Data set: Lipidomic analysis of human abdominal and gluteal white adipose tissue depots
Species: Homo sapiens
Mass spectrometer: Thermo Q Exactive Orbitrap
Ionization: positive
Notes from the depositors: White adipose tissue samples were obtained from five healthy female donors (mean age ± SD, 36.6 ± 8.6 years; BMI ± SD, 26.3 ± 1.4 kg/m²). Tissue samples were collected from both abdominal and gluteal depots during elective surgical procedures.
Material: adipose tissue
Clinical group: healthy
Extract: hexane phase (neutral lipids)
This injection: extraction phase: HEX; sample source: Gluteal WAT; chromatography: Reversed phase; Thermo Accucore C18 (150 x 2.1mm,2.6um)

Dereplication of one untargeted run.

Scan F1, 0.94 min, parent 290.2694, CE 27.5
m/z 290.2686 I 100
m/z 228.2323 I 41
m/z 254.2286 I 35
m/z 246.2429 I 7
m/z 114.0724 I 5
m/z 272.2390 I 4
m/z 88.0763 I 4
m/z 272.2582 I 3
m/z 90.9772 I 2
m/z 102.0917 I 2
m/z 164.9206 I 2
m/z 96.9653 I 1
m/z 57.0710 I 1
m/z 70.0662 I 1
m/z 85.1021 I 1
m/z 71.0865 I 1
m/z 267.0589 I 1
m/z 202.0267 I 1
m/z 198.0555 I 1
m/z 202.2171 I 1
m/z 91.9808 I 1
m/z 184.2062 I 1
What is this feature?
Composition C16H36NO3+; not identified further. Estimated probability 0.95.
Fragment ions: 290.2686: C16H36NO3+ (precursor); 246.2429: C14H32NO2+ loss of C2H4O; 228.2323: C14H30NO+ loss of C2H6O2; 102.0917: C5H12NO+ loss of C11H24O2; 88.0763: C4H10NO+
Candidates for C16H35NO3 [M+H]+, with the chance of each: 2-[decyl-[2-(2-hydroxyethoxy)ethyl]amino]ethanol, CCCCCCCCCCN(CCO)CCOCCO, p=0.18; something else, p=0.82

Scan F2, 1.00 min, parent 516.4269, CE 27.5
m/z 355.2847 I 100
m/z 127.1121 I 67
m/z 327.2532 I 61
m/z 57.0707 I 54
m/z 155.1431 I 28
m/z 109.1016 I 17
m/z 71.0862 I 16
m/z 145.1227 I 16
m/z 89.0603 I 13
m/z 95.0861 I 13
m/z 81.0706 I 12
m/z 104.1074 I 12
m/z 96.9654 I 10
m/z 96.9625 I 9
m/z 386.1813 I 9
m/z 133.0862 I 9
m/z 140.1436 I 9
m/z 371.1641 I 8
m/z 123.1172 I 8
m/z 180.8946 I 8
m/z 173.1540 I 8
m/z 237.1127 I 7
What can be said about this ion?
Ion C29H58NO6+, likely [M+NH4]+ of C29H54O6; structure open. Class: Glycerolipids. Estimated probability 0.96.
Fragment ions: 355.2847: C21H39O4+ loss of C8H19NO2; 327.2532: C19H35O4+ loss of C10H23NO2; 237.1127: C13H17O4+; 173.1540: C10H21O2+; 155.1431: C10H19O+; 145.1227: C8H17O2+; 127.1121: C8H15O+; 109.1016: C8H13+; 95.0861: C7H11+; 81.0706: C6H9+; 71.0862: C5H11+; 57.0707: C4H9+

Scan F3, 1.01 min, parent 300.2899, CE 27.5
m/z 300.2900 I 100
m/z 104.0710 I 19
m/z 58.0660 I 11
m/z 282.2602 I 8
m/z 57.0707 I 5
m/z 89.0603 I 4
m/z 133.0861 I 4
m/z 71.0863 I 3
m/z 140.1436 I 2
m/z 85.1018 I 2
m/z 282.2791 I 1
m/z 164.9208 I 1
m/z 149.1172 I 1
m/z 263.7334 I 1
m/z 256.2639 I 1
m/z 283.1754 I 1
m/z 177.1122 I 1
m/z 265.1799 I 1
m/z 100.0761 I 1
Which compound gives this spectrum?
Composition C18H38NO2+; not identified further. Estimated probability 1.00.
Fragment ions: 300.2900: C18H38NO2+ (precursor); 140.1436: C9H18N+ loss of C9H20O2; 104.0710: C4H10NO2+ loss of C14H28; 85.1018: C6H13+; 71.0863: C5H11+; 58.0660: C3H8N+; 57.0707: C4H9+

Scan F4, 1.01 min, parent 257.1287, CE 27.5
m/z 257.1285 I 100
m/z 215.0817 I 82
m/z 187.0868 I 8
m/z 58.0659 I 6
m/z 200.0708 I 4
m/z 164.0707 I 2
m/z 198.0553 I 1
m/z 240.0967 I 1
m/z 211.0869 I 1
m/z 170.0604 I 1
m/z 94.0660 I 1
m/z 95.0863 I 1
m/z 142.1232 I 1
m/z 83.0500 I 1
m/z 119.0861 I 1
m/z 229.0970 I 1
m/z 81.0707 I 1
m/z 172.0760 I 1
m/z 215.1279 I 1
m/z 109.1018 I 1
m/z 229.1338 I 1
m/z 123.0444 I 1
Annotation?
Composition C15H17N2O2+; not identified further. Estimated probability 0.98.
Fragment ions: 257.1285: C15H17N2O2+ (precursor); 215.0817: C12H11N2O2+ loss of C3H6; 200.0708: C12H10NO2+ loss of C3H7N; 187.0868: C11H11N2O+ loss of C4H6O; 58.0659: C3H8N+ loss of C12H9NO2

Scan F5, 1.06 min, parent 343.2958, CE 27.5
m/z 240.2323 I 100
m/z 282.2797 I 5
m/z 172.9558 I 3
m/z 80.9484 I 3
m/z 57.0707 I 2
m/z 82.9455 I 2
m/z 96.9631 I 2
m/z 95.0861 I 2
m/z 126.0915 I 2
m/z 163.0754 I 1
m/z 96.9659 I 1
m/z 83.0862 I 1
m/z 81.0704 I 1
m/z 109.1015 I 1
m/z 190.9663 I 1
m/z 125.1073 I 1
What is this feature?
Composition C19H39N2O3+; not identified further. Class: Carboxylic acids and derivatives. Estimated probability 0.99.
Fragment ions: 282.2797: C18H36NO+ loss of CH3NO2; 240.2323: C15H30NO+ loss of C4H9NO2
